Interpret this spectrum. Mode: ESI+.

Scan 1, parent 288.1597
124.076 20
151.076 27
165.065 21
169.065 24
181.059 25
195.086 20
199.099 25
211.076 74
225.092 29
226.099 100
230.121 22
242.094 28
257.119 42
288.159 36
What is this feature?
Ion formula C17H22NO3+; adduct and structure open. Eluted at 128 s.
Chance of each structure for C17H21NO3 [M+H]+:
0.20 Dihydromorphine, CN1CCC23c4c5ccc(O)c4OC2C(O)CCC3C1C5
0.05 galanthamine, COc1ccc2c3c1OC1CC(O)C=CC31CCN(C)C2
0.05 Mesembrenone, COc1ccc(C23C=CC(=O)CC2N(C)CC3)cc1OC
0.70 none of these

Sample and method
Instrument: Maxis II HD Bruker q-TOF
Preparation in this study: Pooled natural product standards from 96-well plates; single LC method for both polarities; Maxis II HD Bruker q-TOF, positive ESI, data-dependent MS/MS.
Run type: standard
Data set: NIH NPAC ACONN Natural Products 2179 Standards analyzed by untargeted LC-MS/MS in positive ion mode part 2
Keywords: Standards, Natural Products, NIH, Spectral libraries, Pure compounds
